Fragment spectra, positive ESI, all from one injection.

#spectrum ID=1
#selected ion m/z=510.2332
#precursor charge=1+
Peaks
85.0289 = 70 <C4H5O2+>
127.0392 = 25
137.0597 = 199 <C8H9O2+>
145.0496 = 42 <C6H9O4+>
157.0648 = 60 <C11H9O+>
163.0752 = 24
175.0753 = 52 <C11H11O2+>
177.0912 = 29
180.0868 = 26
189.0909 = 999 <C12H13O2+>
207.1015 = 671 <C12H15O3+>
313.1429 = 46 <C19H21O4+ (loss of C6H15NO6)>
//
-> C25H36NO10+; most likely C25H32O10 as [M+NH4]+. No structure assigned. Elutes at 4.7 min.
Structure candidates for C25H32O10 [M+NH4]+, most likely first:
  COc1cc(C2c3cc(O)ccc3CC(CO)C2COC2OC(CO)C(O)C(O)C2O)ccc1O: 0.06
  Schizandriside, COc1cc(C2c3cc(O)c(OC)cc3CC(CO)C2COC2OCC(O)C(O)C2O)ccc1O: 0.04
  something else: 0.90

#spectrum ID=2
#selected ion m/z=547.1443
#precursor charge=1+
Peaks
295.0593 = 380 <C17H11O5+>
307.0594 = 297 <C18H11O5+>
313.0721 = 116 <C17H13O6+>
325.0705 = 300 <C18H13O6+>
337.0710 = 232 <C19H13O6+>
349.0701 = 417 <C20H13O6+ (loss of C6H14O7)>
375.0864 = 147
379.0814 = 928 <C21H15O7+ (loss of C5H12O6)>
391.0817 = 305
393.0953 = 205 <C22H17O7+ (loss of C4H10O6)>
397.0919 = 705 <C21H17O8+ (loss of C5H10O5)>
403.0816 = 167 <C23H15O7+ (loss of C3H12O6)>
409.0922 = 251 <C22H17O8+ (loss of C4H10O5)>
417.0939 = 114
421.0919 = 659 <C23H17O8+ (loss of C3H10O5)>
427.1023 = 260 <C22H19O9+ (loss of C4H8O4)>
433.0916 = 148 <C24H17O8+ (loss of C2H10O5)>
439.1014 = 999 <C23H19O9+ (loss of C3H8O4)>
445.0953 = 211
447.1101 = 216 <C25H19O8+ (loss of CH8O5)>
451.1021 = 253 <C24H19O9+ (loss of C2H8O4)>
463.1027 = 159 <C25H19O9+ (loss of CH8O4)>
465.1166 = 242 <C25H21O9+ (loss of CH6O4)>
475.1042 = 376 <C26H19O9+ (loss of H8O4)>
483.1335 = 131
493.1137 = 659 <C26H21O10+ (loss of 3 H2O)>
511.1231 = 758 <C26H23O11+ (loss of 2 H2O)>
529.1346 = 781 <C26H25O12+ (loss of H2O)>
//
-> C26H27O13+; most likely C26H26O13 as [M+H]+. No structure assigned. Likely class: Flavonoids. Elutes at 4.8 min.
Structure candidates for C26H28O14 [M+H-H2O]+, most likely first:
  Schaftoside, O=c1cc(-c2ccc(O)cc2)oc2c(C3OCC(O)C(O)C3O)c(O)c(C3OC(CO)C(O)C(O)C3O)c(O)c12: 0.09
  Isoschaftoside, O=c1cc(-c2ccc(O)cc2)oc2c(C3OC(CO)C(O)C(O)C3O)c(O)c(C3OCC(O)C(O)C3O)c(O)c12: 0.04
  something else: 0.87

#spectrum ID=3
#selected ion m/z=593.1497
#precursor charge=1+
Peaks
85.0289 = 250 <C4H5O2+>
129.0548 = 58 <C6H9O3+>
299.0557 = 49 <C16H11O6+>
311.0561 = 53 <C17H11O6+>
313.0708 = 42 <C17H13O6+>
323.0552 = 37
327.0483 = 47
327.0862 = 26
328.0554 = 30
329.0648 = 131 <C17H13O7+>
339.0500 = 196 <C18H11O7+>
341.0655 = 999 <C18H13O7+>
355.0688 = 39
357.0602 = 711 <C18H13O8+>
359.0759 = 225 <C18H15O8+>
385.0553 = 51 <C19H13O9+>
401.0865 = 29
403.0630 = 24
411.0701 = 67 <C21H15O9+ (loss of C6H14O6)>
413.1262 = 28
429.0804 = 165 <C21H17O10+ (loss of C6H12O5)>
431.1317 = 30
447.0903 = 210 <C21H19O11+ (loss of C6H10O4)>
485.1066 = 76 <C24H21O11+ (loss of C3H8O4)>
503.1173 = 228 <C24H23O12+ (loss of C3H6O3)>
//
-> C27H29O15+; most likely C27H28O15 as [M+H]+. No structure assigned. Elutes at 5.0 min.

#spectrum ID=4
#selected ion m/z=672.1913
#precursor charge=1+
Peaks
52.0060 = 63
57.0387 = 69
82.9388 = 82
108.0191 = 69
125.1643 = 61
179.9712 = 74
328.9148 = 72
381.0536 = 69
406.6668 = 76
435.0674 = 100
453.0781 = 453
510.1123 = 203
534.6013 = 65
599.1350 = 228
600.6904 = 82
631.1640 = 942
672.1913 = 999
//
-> Unknown. Elutes at 5.0 min.

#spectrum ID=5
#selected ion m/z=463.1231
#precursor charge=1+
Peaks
287.0550 = 134 <C15H11O6+ (loss of C7H12O5)>
299.0550 = 635 <C16H11O6+ (loss of C6H12O5)>
301.0698 = 50 <C16H13O6+ (loss of C6H10O5)>
311.0553 = 73 <C17H11O6+ (loss of C5H12O5)>
313.0702 = 135 <C17H13O6+ (loss of C5H10O5)>
315.0497 = 509 <C16H11O7+ (loss of C6H12O4)>
323.0538 = 22
325.0708 = 54 <C18H13O6+ (loss of C4H10O5)>
327.0500 = 130 <C17H11O7+ (loss of C5H12O4)>
329.0655 = 145 <C17H13O7+ (loss of C5H10O4)>
339.0490 = 81
339.0866 = 192 <C19H15O6+ (loss of C3H8O5)>
341.0645 = 34
343.0813 = 24
353.0285 = 60
353.0663 = 68 <C19H13O7+ (loss of C3H10O4)>
367.0811 = 499 <C20H15O7+ (loss of C2H8O4)>
369.0605 = 67 <C19H13O8+ (loss of C3H10O3)>
377.0657 = 34
381.0963 = 64 <C21H17O7+ (loss of CH6O4)>
385.0918 = 57 <C20H17O8+ (loss of C2H6O3)>
395.0761 = 999 <C21H15O8+ (loss of CH8O3)>
399.1069 = 31
409.0916 = 208 <C22H17O8+ (loss of 3 H2O)>
413.0866 = 668 <C21H17O9+ (loss of CH6O2)>
427.1022 = 231 <C22H19O9+ (loss of 2 H2O)>
431.0975 = 124 <C21H19O10+ (loss of CH4O)>
445.1133 = 54 <C22H21O10+ (loss of H2O)>
//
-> Ion formula C22H23O11+; adduct and structure open. Elutes at 5.0 min.

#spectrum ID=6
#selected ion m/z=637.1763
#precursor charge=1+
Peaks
57.0343 = 38
71.0499 = 179 <C4H7O+>
75.0448 = 44 <C3H7O2+>
85.0290 = 482 <C4H5O2+>
129.0546 = 132 <C6H9O3+>
147.0659 = 26
265.1429 = 26
299.0552 = 445 <C16H11O6+>
311.0533 = 39
325.0336 = 34
327.0498 = 387 <C17H11O7+>
328.0584 = 41
329.0651 = 563 <C17H13O7+>
331.0800 = 72 <C17H15O7+>
339.0499 = 88 <C18H11O7+>
353.0664 = 69 <C19H13O7+>
355.0822 = 32
357.0591 = 27
381.0611 = 105 <C20H13O8+>
395.0781 = 33
399.0718 = 116 <C20H15O9+>
409.0539 = 61
417.0774 = 40
427.0660 = 999 <C21H15O10+>
441.0802 = 231 <C22H17O10+ (loss of C7H16O6)>
459.0926 = 193 <C22H19O11+ (loss of C7H14O5)>
473.1079 = 30
491.1187 = 382 <C23H23O12+ (loss of C6H10O4)>
//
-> C29H33O16+; most likely C29H32O16 as [M+H]+. No structure assigned. Elutes at 5.2 min.

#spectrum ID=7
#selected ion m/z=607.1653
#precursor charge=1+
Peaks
71.0498 = 99 <C4H7O+>
85.0290 = 121 <C4H5O2+>
105.0550 = 20
129.0546 = 47 <C6H9O3+>
299.0550 = 136 <C16H11O6+>
311.0550 = 59 <C17H11O6+>
313.0699 = 28
315.0498 = 119 <C16H11O7+>
327.0498 = 86 <C17H11O7+>
329.0653 = 999 <C17H13O7+>
337.0701 = 23
339.0499 = 163 <C18H11O7+>
341.0660 = 55 <C18H13O7+>
343.0813 = 69 <C18H15O7+>
357.0603 = 38
365.0653 = 30
369.0594 = 70 <C19H13O8+>
383.0762 = 106 <C20H15O8+>
385.0553 = 209 <C19H13O9+>
393.0601 = 40
399.0702 = 40 <C20H15O9+>
401.0864 = 228 <C20H17O9+>
411.0708 = 372 <C21H15O9+ (loss of C7H16O6)>
425.0865 = 67 <C22H17O9+ (loss of C6H14O6)>
429.0816 = 727 <C21H17O10+ (loss of C7H14O5)>
443.0970 = 149 <C22H19O10+ (loss of C6H12O5)>
461.1077 = 385 <C22H21O11+ (loss of C6H10O4)>
//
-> C28H31O15+; most likely C28H30O15 as [M+H]+. No structure assigned. Elutes at 5.2 min.

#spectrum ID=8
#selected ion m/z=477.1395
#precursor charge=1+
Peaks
128.0769 = 34
168.9646 = 39
225.8151 = 30
301.0704 = 177 <C16H13O6+ (loss of C7H12O5)>
313.0703 = 785 <C17H13O6+ (loss of C6H12O5)>
313.1070 = 38
325.0699 = 98 <C18H13O6+ (loss of C5H12O5)>
329.0658 = 545 <C17H13O7+ (loss of C6H12O4)>
339.0858 = 60 <C19H15O6+ (loss of C4H10O5)>
341.0649 = 182 <C18H13O7+ (loss of C5H12O4)>
343.0815 = 176 <C18H15O7+ (loss of C5H10O4)>
353.0665 = 66
353.1008 = 164 <C20H17O6+ (loss of C3H8O5)>
363.0862 = 35
367.0438 = 80
367.0840 = 54
371.0728 = 38
381.0965 = 618 <C21H17O7+ (loss of C2H8O4)>
383.0750 = 74 <C20H15O8+ (loss of C3H10O3)>
399.1046 = 67
409.0918 = 999 <C22H17O8+ (loss of CH8O3)>
423.1074 = 114 <C23H19O8+ (loss of 3 H2O)>
427.0479 = 68
427.1025 = 867 <C22H19O9+ (loss of CH6O2)>
441.1191 = 161 <C23H21O9+ (loss of 2 H2O)>
445.1138 = 159 <C22H21O10+ (loss of CH4O)>
//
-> C23H25O11+; most likely C23H24O11 as [M+H]+. No structure assigned. Likely class: Flavonoids. Elutes at 5.4 min.

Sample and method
Species: Schizachyrium scoparium
Mass spectrometer: Orbitrap Fusion
Material: flower
Setting: botanical garden, adult live plants
Dataset: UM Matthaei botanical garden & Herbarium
Keywords: Plant peptides
